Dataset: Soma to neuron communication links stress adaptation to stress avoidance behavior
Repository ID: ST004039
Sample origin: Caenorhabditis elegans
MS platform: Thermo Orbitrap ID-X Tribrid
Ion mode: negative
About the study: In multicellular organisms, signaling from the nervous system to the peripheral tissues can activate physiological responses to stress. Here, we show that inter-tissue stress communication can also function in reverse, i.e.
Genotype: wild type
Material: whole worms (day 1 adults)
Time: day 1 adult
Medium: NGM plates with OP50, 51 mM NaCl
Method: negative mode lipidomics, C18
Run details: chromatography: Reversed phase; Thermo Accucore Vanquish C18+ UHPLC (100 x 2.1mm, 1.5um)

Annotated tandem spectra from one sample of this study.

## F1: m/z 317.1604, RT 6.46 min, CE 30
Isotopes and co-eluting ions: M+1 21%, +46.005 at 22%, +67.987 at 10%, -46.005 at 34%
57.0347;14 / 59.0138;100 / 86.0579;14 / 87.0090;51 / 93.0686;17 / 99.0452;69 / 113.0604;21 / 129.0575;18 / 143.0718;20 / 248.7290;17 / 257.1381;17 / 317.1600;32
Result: The ion is C15H25O7-. Estimated probability 0.92.
Assigned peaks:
  317.1600 = C15H25O7- (precursor)
  143.0718 = C7H11O3- loss of C8H14O4
  113.0604 = C6H9O2-
  99.0452 = C5H7O2-
  87.0090 = C3H3O3-
  59.0138 = C2H3O2-
  57.0347 = C3H5O-

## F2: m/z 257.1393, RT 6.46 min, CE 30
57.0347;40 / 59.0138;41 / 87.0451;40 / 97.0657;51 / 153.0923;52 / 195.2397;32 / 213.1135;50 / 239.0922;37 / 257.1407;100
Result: The ion is C13H21O5-. Estimated probability 0.97.
Assigned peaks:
  257.1407 = C13H21O5- (precursor)
  213.1135 = C11H17O4- loss of C2H4O
  153.0923 = C9H13O2- loss of C4H8O3
  97.0657 = C6H9O- loss of C7H12O4
  87.0451 = C4H7O2- loss of C9H14O3
  59.0138 = C2H3O2- loss of C11H18O3
  57.0347 = C3H5O-

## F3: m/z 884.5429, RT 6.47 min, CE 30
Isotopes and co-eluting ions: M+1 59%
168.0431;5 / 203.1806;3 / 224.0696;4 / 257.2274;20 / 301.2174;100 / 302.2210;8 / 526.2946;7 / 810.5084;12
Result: Level 3: PC 20:5_20:5 | C48H76NO8P | [M+CH3COO]-. Double-bond positions are not determined.
Assigned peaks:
  810.5084 = C47H73NO8P- loss of C3H6O2
  526.2946 = C27H45NO7P-
  301.2174 = C20H29O2-
  257.2274 = C19H29-
  168.0431 = C4H11NO4P-

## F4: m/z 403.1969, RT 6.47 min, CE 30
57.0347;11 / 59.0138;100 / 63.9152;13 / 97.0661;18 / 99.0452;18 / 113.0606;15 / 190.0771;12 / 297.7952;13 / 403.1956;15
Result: The ion is C19H31O9-. Estimated probability 0.99.
Assigned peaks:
  403.1956 = C19H31O9- (precursor)
  113.0606 = C6H9O2-
  99.0452 = C5H7O2-
  97.0661 = C6H9O-
  59.0138 = C2H3O2-
  57.0347 = C3H5O-

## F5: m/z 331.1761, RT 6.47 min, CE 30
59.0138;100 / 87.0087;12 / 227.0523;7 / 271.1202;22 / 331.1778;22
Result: The ion is C16H27O7-. Estimated probability 0.98.
Assigned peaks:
  331.1778 = C16H27O7- (precursor)
  87.0087 = C3H3O3-
  59.0138 = C2H3O2-

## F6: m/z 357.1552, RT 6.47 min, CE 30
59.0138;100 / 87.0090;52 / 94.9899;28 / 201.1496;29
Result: The ion is C17H25O8-. Estimated probability 0.90.
Assigned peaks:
  201.1496 = C11H21O3- loss of C6H4O5
  87.0090 = C3H3O3-
  59.0138 = C2H3O2-

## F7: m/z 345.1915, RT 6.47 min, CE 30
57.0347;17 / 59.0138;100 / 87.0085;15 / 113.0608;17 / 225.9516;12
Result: The ion is C17H29O7-. Estimated probability 0.98.
Assigned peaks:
  113.0608 = C6H9O2-
  87.0085 = C3H3O3-
  59.0138 = C2H3O2-
  57.0347 = C3H5O-

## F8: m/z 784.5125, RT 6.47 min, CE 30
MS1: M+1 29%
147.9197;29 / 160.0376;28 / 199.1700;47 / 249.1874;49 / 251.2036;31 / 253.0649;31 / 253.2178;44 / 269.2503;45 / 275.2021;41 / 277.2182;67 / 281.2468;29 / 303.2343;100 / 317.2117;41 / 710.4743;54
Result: PC 32:4, C40H72NO8P, [M+CH3COO]-; phosphatidylcholine by its class-specific fragments.
Assigned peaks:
  317.2117 = C20H29O3-
  277.2182 = C18H29O2-
  275.2021 = C18H27O2-
  253.2178 = C16H29O2-
  199.1700 = C12H23O2-
  160.0376 = C2H11NO5P-

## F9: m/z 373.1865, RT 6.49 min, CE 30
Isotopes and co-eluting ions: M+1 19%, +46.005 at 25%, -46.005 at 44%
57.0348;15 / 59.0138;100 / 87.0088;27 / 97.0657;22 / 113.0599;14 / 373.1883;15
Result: The ion is C18H29O8-. Estimated probability 0.98.
Assigned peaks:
  373.1883 = C18H29O8- (precursor)
  113.0599 = C6H9O2-
  97.0657 = C6H9O-
  87.0088 = C3H3O3-
  59.0138 = C2H3O2-
  57.0348 = C3H5O-

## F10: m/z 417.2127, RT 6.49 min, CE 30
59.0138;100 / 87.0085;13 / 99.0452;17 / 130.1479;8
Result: The ion is C20H33O9-. Estimated probability 0.92.
Assigned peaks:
  99.0452 = C5H7O2-
  87.0085 = C3H3O3-
  59.0138 = C2H3O2-

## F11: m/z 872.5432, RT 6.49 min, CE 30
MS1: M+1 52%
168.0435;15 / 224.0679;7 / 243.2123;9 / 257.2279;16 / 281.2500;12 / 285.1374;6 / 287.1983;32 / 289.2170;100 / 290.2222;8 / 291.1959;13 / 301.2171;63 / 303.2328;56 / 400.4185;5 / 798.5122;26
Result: [M+CH3COO]- of PC 19:4_20:5, C47H76NO8P (rule-based lipid annotation). Chain lengths come from the fragments; sn-positions and double-bond positions are open.
Assigned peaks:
  303.2328 = C20H31O2-
  301.2171 = C20H29O2-
  291.1959 = C18H27O3-
  289.2170 = C19H29O2-
  257.2279 = C19H29-
  243.2123 = C18H27-
  168.0435 = C4H11NO4P-

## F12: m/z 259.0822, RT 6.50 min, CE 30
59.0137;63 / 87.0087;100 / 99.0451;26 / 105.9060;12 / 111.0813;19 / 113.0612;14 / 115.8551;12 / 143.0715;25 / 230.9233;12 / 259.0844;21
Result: The ion is C11H15O7-. Estimated probability 0.99.
Assigned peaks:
  259.0844 = C11H15O7- (precursor)
  143.0715 = C7H11O3- loss of C4H4O4
  113.0612 = C6H9O2- loss of C5H6O5
  111.0813 = C7H11O- loss of C4H4O6
  99.0451 = C5H7O2- loss of C6H8O5
  87.0087 = C3H3O3- loss of C8H12O4
  59.0137 = C2H3O2-

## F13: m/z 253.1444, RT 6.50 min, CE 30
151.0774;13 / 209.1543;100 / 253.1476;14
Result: The ion is C14H21O4-. Estimated probability 0.98.
Chance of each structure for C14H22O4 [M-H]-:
  C=C1C(=O)OC(CCCCCCCC)C1C(=O)O: 0.09
  other: 0.91
Assigned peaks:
  253.1476 = C14H21O4- (precursor)
  209.1543 = C13H21O2- loss of CO2
  151.0774 = C9H11O2- loss of C5H10O2

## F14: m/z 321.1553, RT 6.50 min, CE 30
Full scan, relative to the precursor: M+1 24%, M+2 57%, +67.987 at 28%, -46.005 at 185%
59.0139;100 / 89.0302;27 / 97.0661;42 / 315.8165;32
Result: The ion is C14H25O8-. Estimated probability 0.92.
Assigned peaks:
  97.0661 = C6H9O-
  59.0139 = C2H3O2-

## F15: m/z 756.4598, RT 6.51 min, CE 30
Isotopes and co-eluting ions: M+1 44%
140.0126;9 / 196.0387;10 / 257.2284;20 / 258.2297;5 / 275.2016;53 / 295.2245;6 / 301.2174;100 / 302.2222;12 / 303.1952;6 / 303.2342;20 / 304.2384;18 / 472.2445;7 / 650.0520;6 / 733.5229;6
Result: phosphatidylethanolamine; PE 18:4_20:5; C43H68NO8P; [M-H]-.
Assigned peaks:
  301.2174 = C20H29O2-
  275.2016 = C18H27O2-
  257.2284 = C19H29-
  196.0387 = C5H11NO5P-
  140.0126 = C2H7NO4P-

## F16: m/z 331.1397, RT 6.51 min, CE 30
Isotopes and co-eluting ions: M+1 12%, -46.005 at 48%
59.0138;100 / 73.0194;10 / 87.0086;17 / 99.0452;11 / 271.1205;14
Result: The ion is C15H23O8-. Estimated probability 0.99.
Assigned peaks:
  99.0452 = C5H7O2-
  87.0086 = C3H3O3-
  59.0138 = C2H3O2-

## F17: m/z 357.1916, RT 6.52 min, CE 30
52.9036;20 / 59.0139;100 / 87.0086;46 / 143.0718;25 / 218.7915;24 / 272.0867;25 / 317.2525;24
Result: The ion is C18H29O7-. Estimated probability 0.99.
Assigned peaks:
  143.0718 = C7H11O3-
  87.0086 = C3H3O3-
  59.0139 = C2H3O2-

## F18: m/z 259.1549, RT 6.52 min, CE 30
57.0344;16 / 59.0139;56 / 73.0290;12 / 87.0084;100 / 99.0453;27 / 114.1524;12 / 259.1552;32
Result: The ion is C13H23O5-. Estimated probability 1.00.
Assigned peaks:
  259.1552 = C13H23O5- (precursor)
  99.0453 = C5H7O2- loss of C8H16O3
  87.0084 = C3H3O3- loss of C10H20O2
  73.0290 = C3H5O2- loss of C10H18O3
  59.0139 = C2H3O2-
  57.0344 = C3H5O-

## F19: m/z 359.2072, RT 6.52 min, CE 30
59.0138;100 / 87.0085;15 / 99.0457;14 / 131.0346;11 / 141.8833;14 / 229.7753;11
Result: The ion is C18H31O7-. Estimated probability 0.98.
Assigned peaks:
  131.0346 = C5H7O4-
  99.0457 = C5H7O2-
  87.0085 = C3H3O3-
  59.0138 = C2H3O2-

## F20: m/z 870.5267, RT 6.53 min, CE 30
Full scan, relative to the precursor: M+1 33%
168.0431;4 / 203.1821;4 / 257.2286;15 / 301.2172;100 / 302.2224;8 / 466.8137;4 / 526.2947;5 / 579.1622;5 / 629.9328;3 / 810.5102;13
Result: Head-group and chain ions give phosphatidylcholine: PC 20:5_20:5, C48H76NO8P, [M+HCOO]-.
Assigned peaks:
  810.5102 = C47H73NO8P- loss of C2H4O2
  526.2947 = C27H45NO7P-
  301.2172 = C20H29O2-
  168.0431 = C4H11NO4P-
